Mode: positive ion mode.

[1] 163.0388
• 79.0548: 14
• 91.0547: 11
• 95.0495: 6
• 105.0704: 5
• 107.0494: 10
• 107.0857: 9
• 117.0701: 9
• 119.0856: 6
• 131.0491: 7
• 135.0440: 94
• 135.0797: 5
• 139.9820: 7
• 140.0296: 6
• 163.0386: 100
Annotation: Ion formula C9H7O3+; adduct and structure open. Eluted at 186 s.
Assigned peaks: 79.0548 = C6H7+ | 91.0547 = C7H7+ | 107.0494 = C7H7O+ | 135.0440 = C8H7O2+ | 163.0386 = C9H7O3+ (precursor)

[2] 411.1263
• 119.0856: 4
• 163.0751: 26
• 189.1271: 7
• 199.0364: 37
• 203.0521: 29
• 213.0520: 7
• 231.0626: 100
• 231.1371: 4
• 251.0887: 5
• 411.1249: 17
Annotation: Ion C17H24NaO10+, likely [M+Na]+ of C17H24O10; structure open. Eluted at 193 s.
Structure candidates for C17H24O10 [M+Na]+, most likely first: COC(=O)C1=COC(OC2OC(CO)C(O)C(O)C2O)C2C1=CCC2(C)O: 10% | something else: 90%
Assigned peaks: 119.0856 = C9H11+ | 163.0751 = C10H11O2+ | 189.1271 = C13H17O+ | 199.0364 = C10H8NaO3+ | 203.0521 = C6H12NaO6+ | 213.0520 = C11H10NaO3+ | 231.0626 = C11H12NaO4+ | 251.0887 = C11H16NaO5+ | 411.1249 = C17H24NaO10+ (precursor)

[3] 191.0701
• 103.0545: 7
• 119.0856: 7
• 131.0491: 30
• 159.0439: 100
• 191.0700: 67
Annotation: Ion formula C11H11O3+; adduct and structure open. Eluted at 197 s.
Assigned peaks: 103.0545 = C8H7+ | 119.0856 = C9H11+ | 131.0491 = C9H7O+ | 159.0439 = C10H7O2+ | 191.0700 = C11H11O3+ (precursor)

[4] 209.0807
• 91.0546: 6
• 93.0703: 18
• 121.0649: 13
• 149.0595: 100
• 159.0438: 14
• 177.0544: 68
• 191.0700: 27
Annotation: Ion formula C11H13O4+; adduct and structure open. Eluted at 194 s.
Assigned peaks: 91.0546 = C7H7+ | 93.0703 = C7H9+ | 121.0649 = C8H9O+ | 149.0595 = C9H9O2+ | 159.0438 = C10H7O2+ | 177.0544 = C10H9O3+ | 191.0700 = C11H11O3+

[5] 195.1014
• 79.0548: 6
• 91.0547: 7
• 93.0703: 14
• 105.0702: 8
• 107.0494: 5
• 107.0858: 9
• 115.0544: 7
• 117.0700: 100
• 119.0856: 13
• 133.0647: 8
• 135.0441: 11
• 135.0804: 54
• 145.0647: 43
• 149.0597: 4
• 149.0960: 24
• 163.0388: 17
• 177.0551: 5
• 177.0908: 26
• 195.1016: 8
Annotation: Ion formula C11H15O3+; adduct and structure open. Eluted at 191 s.
Assigned peaks: 79.0548 = C6H7+ | 91.0547 = C7H7+ | 93.0703 = C7H9+ | 105.0702 = C8H9+ | 107.0494 = C7H7O+ | 107.0858 = C8H11+ | 115.0544 = C9H7+ | 117.0700 = C9H9+ | 119.0856 = C9H11+ | 133.0647 = C9H9O+ | 135.0441 = C8H7O2+ | 135.0804 = C9H11O+ | 145.0647 = C10H9O+ | 149.0597 = C9H9O2+ | 149.0960 = C10H13O+ | 177.0908 = C11H13O2+ | 195.1016 = C11H15O3+ (precursor)

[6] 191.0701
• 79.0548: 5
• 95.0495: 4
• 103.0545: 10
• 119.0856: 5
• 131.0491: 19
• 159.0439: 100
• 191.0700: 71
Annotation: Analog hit: IsoFerulic acid | COc1ccc(C=CC(=O)O)cc1O | [M+H-H2O]+ | delta +14.0157 | +CH2. (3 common, 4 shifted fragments) Ion formula C11H11O3+. The link is tentative. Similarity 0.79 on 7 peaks. Eluted at 183 s.
Assigned peaks: 103.0545 = C8H7+ | 119.0856 = C9H11+ | 131.0491 = C9H7O+ | 159.0439 = C10H7O2+ | 191.0700 = C11H11O3+ (precursor)

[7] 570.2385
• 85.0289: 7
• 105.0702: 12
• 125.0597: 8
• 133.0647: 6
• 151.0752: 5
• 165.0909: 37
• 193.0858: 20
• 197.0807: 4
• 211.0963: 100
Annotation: Ion C23H40NO15+, likely [M+NH4]+ of C23H36O15; structure open. Likely class: Prenol lipids. Eluted at 185 s.
Assigned peaks: 85.0289 = C4H5O2+ | 105.0702 = C8H9+ | 125.0597 = C7H9O2+ | 133.0647 = C9H9O+ | 151.0752 = C9H11O2+ | 165.0909 = C10H13O2+ | 193.0858 = C11H13O3+ | 197.0807 = C10H13O4+ | 211.0963 = C11H15O4+

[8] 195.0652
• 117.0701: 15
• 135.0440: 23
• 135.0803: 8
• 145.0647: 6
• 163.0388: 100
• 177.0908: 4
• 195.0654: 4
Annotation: Ion formula C10H11O4+; adduct and structure open. Eluted at 186 s.
Assigned peaks: 117.0701 = C9H9+ | 135.0440 = C8H7O2+ | 163.0388 = C9H7O3+ | 195.0654 = C10H11O4+ (precursor)

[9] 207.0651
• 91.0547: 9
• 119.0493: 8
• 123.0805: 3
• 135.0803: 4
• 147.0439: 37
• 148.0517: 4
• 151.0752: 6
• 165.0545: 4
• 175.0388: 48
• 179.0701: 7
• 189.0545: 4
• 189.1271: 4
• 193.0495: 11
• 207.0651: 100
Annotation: Ion formula C11H11O4+; adduct and structure open. Eluted at 188 s.
Assigned peaks: 91.0547 = C7H7+ | 119.0493 = C8H7O+ | 123.0805 = C8H11O+ | 135.0803 = C9H11O+ | 147.0439 = C9H7O2+ | 151.0752 = C9H11O2+ | 165.0545 = C9H9O3+ | 175.0388 = C10H7O3+ | 179.0701 = C10H11O3+ | 189.0545 = C11H9O3+ | 193.0495 = C10H9O4+ | 207.0651 = C11H11O4+ (precursor)

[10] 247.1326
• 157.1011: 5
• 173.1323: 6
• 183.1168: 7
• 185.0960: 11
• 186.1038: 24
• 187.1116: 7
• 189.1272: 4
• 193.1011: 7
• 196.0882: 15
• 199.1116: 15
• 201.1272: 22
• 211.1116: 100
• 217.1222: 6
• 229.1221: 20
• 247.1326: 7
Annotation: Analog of Zaluzanin C, 15-hydroxy (C=C1C(=O)OC2C1CCC(=C)C1CC(O)C(CO)C12); mass difference -18.0106, -H2O. (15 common, 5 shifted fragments) Ion formula C15H19O3+. Treat the relationship as a lead only. Eluted at 188 s.
Assigned peaks: 157.1011 = C12H13+ | 173.1323 = C13H17+ | 183.1168 = C14H15+ | 185.0960 = C13H13O+ | 187.1116 = C13H15O+ | 189.1272 = C13H17O+ | 193.1011 = C15H13+ | 199.1116 = C14H15O+ | 201.1272 = C14H17O+ | 211.1116 = C15H15O+ | 217.1222 = C14H17O2+ | 229.1221 = C15H17O2+ | 247.1326 = C15H19O3+ (precursor)

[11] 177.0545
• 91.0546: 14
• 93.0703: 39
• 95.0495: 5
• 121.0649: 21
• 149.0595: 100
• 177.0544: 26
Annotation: Ion formula C10H9O3+; adduct and structure open. Likely class: Benzofurans. Eluted at 193 s.
Assigned peaks: 91.0546 = C7H7+ | 93.0703 = C7H9+ | 95.0495 = C6H7O+ | 121.0649 = C8H9O+ | 149.0595 = C9H9O2+ | 177.0544 = C10H9O3+ (precursor)

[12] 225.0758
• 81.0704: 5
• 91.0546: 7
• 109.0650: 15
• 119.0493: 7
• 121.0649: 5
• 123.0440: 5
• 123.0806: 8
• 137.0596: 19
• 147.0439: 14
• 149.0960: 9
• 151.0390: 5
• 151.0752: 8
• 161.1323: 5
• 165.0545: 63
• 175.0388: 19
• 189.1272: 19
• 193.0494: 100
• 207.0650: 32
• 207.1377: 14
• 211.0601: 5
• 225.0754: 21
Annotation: Ion formula C11H13O5+; adduct and structure open. Eluted at 190 s.
Assigned peaks: 81.0704 = C6H9+ | 91.0546 = C7H7+ | 109.0650 = C7H9O+ | 119.0493 = C8H7O+ | 121.0649 = C8H9O+ | 123.0440 = C7H7O2+ | 123.0806 = C8H11O+ | 137.0596 = C8H9O2+ | 147.0439 = C9H7O2+ | 151.0390 = C8H7O3+ | 151.0752 = C9H11O2+ | 165.0545 = C9H9O3+ | 175.0388 = C10H7O3+ | 193.0494 = C10H9O4+ | 207.0650 = C11H11O4+ | 211.0601 = C10H11O5+ | 225.0754 = C11H13O5+ (precursor)

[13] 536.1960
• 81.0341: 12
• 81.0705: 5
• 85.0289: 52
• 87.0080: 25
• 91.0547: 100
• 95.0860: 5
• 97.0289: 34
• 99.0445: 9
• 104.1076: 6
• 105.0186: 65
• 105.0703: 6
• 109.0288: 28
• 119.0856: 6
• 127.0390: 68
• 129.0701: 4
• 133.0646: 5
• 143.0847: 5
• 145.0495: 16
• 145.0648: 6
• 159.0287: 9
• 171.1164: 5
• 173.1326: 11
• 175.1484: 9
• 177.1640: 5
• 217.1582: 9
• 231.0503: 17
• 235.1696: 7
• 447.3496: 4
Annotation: Ion C22H34NO14+, likely [M+NH4]+ of C22H30O14; structure open. Likely class: Organooxygen compounds. Eluted at 190 s.
Assigned peaks: 81.0341 = C5H5O+ | 81.0705 = C6H9+ | 85.0289 = C4H5O2+ | 87.0080 = C3H3O3+ | 91.0547 = C7H7+ | 95.0860 = C7H11+ | 97.0289 = C5H5O2+ | 99.0445 = C5H7O2+ | 105.0186 = C3H5O4+ | 105.0703 = C8H9+ | 109.0288 = C6H5O2+ | 119.0856 = C9H11+ | 127.0390 = C6H7O3+ | 129.0701 = C10H9+ | 133.0646 = C9H9O+ | 143.0847 = C11H11+ | 145.0495 = C6H9O4+ | 145.0648 = C10H9O+ | 159.0287 = C6H7O5+ | 171.1164 = C13H15+ | 173.1326 = C13H17+ | 175.1484 = C13H19+ | 177.1640 = C13H21+ | 217.1582 = C15H21O+ | 231.0503 = C9H11O7+ | 235.1696 = C15H23O2+

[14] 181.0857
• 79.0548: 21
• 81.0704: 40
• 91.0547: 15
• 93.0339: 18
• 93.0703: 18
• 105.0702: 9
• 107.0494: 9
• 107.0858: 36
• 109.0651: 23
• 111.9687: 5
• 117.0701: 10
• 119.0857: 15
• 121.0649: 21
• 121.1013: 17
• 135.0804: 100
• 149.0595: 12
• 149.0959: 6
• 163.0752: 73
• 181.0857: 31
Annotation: Level 3: related to the [M+H]+ ion of Terrecyclic Acid, C=C1C(=O)CC2C3CCC(C(=O)O)C12CC3(C)C, with -C5H8 (-68.0626 Da). 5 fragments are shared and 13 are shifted. Ion C10H13O3+, neutral C10H12O3. The formula is firmer than the structure. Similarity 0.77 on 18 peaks. Eluted at 190 s.
Assigned peaks: 79.0548 = C6H7+ | 91.0547 = C7H7+ | 93.0339 = C6H5O+ | 93.0703 = C7H9+ | 105.0702 = C8H9+ | 107.0494 = C7H7O+ | 107.0858 = C8H11+ | 109.0651 = C7H9O+ | 117.0701 = C9H9+ | 119.0857 = C9H11+ | 121.0649 = C8H9O+ | 135.0804 = C9H11O+ | 163.0752 = C10H11O2+ | 181.0857 = C10H13O3+ (precursor)

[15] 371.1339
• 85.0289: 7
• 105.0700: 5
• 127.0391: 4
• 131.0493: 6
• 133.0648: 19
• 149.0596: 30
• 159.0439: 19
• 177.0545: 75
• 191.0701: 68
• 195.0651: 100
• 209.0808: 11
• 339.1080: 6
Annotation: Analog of Dehydrologanin (COC(=O)C1=COC(OC2OC(CO)C(O)C(O)C2O)C2C(C)C(=O)CC12); mass difference -18.0106, -H2O. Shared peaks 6, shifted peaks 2. That gives C17H23O9+. The formula is firmer than the structure. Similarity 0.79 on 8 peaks. Eluted at 187 s.
Assigned peaks: 131.0493 = C9H7O+ | 133.0648 = C9H9O+ | 149.0596 = C9H9O2+ | 159.0439 = C10H7O2+ | 177.0545 = C10H9O3+ | 191.0701 = C11H11O3+ | 195.0651 = C10H11O4+ | 209.0808 = C11H13O4+ | 339.1080 = C16H19O8+

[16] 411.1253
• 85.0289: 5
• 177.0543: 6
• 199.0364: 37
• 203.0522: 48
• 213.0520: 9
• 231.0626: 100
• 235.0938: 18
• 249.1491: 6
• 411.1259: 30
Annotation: Ion C17H24NaO10+, likely [M+Na]+ of C17H24O10; structure open. Eluted at 185 s.
Structure candidates for C17H24O10 [M+Na]+, most likely first: COC(=O)C1=COC(OC2OC(CO)C(O)C(O)C2O)C2C1=CCC2(C)O: 10% | something else: 90%
Assigned peaks: 85.0289 = C4H5O2+ | 177.0543 = C10H9O3+ | 199.0364 = C10H8NaO3+ | 203.0522 = C6H12NaO6+ | 213.0520 = C11H10NaO3+ | 231.0626 = C11H12NaO4+ | 235.0938 = C11H16NaO4+ | 249.1491 = C15H21O3+ | 411.1259 = C17H24NaO10+ (precursor)

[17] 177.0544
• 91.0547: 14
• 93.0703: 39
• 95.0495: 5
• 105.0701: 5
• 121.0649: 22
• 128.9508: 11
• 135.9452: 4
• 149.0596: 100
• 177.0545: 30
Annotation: Ion formula C10H9O3+; adduct and structure open. Likely class: Benzofurans. Eluted at 186 s.
Assigned peaks: 91.0547 = C7H7+ | 93.0703 = C7H9+ | 95.0495 = C6H7O+ | 105.0701 = C8H9+ | 121.0649 = C8H9O+ | 149.0596 = C9H9O2+ | 177.0545 = C10H9O3+ (precursor)

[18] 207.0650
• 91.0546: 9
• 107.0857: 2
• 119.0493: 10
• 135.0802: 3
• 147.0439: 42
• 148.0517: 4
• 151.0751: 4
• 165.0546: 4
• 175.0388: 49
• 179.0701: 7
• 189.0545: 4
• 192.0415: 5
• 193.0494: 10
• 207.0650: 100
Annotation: Ion formula C11H11O4+; adduct and structure open. Eluted at 182 s.
Assigned peaks: 91.0546 = C7H7+ | 107.0857 = C8H11+ | 119.0493 = C8H7O+ | 135.0802 = C9H11O+ | 147.0439 = C9H7O2+ | 151.0751 = C9H11O2+ | 165.0546 = C9H9O3+ | 175.0388 = C10H7O3+ | 179.0701 = C10H11O3+ | 189.0545 = C11H9O3+ | 193.0494 = C10H9O4+ | 207.0650 = C11H11O4+ (precursor)

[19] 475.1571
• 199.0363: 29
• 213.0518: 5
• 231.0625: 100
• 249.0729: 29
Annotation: Ion formula C22H28NaO10+; adduct and structure open. Likely class: Prenol lipids. Eluted at 198 s.
Structure candidates for C11H14O5 [2M+Na]+, most likely first: Genipin, COC(=O)C1=COC(O)C2C(CO)=CCC12: 30% | something else: 70%
Assigned peaks: 199.0363 = C10H8NaO3+ | 213.0518 = C11H10NaO3+ | 231.0625 = C11H12NaO4+ | 249.0729 = C11H14NaO5+

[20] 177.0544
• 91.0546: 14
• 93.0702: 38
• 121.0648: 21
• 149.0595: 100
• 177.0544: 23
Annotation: Ion formula C10H9O3+; adduct and structure open. Likely class: Benzofurans. Eluted at 198 s.
Assigned peaks: 91.0546 = C7H7+ | 93.0702 = C7H9+ | 121.0648 = C8H9O+ | 149.0595 = C9H9O2+ | 177.0544 = C10H9O3+ (precursor)

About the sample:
Organism: Stachytarpheta cayennensis
Mass spectrometer: Q Exactive
Sample: extract: methanol-water (4:1); material: plant; method: C18 reverse phase, positive mode, Q Exactive; latitude and longitude as deposited: 21.59 N, 157.96 W
Study: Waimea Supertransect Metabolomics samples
